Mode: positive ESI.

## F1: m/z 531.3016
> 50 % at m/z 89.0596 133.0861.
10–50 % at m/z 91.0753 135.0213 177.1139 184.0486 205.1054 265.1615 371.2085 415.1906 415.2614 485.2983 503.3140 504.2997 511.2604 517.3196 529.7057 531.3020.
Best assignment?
The ion is C23H47O13+. Eluted at 187 s.
Possible structures for C23H46O13 [M+H]+ (probability): O=C(O)CCOCCOCCOCCOCCOCCOCCOCCOCCOCCOCCO 31%; COC(=O)COCCOCCOCCOCCOCCOCCOCCOCCOCCOCCO 8%; CC(OCCOCCOCCOCCOCCOCCOCCOCCOCCOCCO)C(=O)O 7%; none of these 54%
Annotated peaks: 89.0596 = C4H9O2+; 91.0753 = C4H11O2+; 133.0861 = C6H13O3+; 205.1054 = C9H17O5+; 531.3020 = C23H47O13+ precursor

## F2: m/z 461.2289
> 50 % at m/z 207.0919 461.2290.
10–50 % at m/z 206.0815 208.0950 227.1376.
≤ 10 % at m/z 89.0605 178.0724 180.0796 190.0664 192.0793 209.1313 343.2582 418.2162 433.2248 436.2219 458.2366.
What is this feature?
C25H29N6O3+; most likely C25H28N6O3 as [M+H]+. No structure assigned. Likely class: Benzene and substituted derivatives. Eluted at 200 s.
Possible structures for C25H28N6O3 [M+H]+ (probability): CC(O)CCC1=NC2(CCC(O)C2)C(=O)N1Cc1ccc(-c2ccccc2-c2nn[nH]n2)cc1 22%; none of these 78%
Annotated peaks: 178.0724 = C7H8N5O+; 180.0796 = C13H10N+; 192.0793 = C14H10N+; 206.0815 = C11H12NO3+; 207.0919 = C14H11N2+; 209.1313 = C16H17+; 227.1376 = C11H19N2O3+; 461.2290 = C25H29N6O3+ precursor

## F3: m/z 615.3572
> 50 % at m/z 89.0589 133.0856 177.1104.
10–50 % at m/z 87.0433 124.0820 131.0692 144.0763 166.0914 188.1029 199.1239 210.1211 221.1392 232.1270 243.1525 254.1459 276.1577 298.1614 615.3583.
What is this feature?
The ion is C28H55O14+. This ion alone may not settle the call. Eluted at 219 s.
Annotated peaks: 87.0433 = C4H7O2+; 89.0589 = C4H9O2+; 131.0692 = C6H11O3+; 133.0856 = C6H13O3+; 221.1392 = C10H21O5+; 615.3583 = C28H55O14+ precursor

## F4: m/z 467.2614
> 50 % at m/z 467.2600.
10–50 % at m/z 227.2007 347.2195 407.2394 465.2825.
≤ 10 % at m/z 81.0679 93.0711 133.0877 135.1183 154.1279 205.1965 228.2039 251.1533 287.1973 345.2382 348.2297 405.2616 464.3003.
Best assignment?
C23H40NaO8+; most likely C23H40O8 as [M+Na]+. No structure assigned. Eluted at 381 s.
Annotated peaks: 227.2007 = C14H27O2+; 287.1973 = C17H28NaO2+; 345.2382 = C20H34NaO3+; 348.2297 = C21H32O4+•; 405.2616 = C22H38NaO5+ (CH2O3 lost); 407.2394 = C21H36NaO6+ (C2H4O2 lost); 467.2600 = C23H40NaO8+ precursor

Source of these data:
Sample origin: Homo sapiens
MS platform: maXis
Study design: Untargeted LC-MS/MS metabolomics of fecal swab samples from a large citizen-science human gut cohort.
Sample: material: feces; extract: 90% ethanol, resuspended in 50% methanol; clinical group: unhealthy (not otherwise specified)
Project: AmericanGut3K dataset
Keywords: Fecal
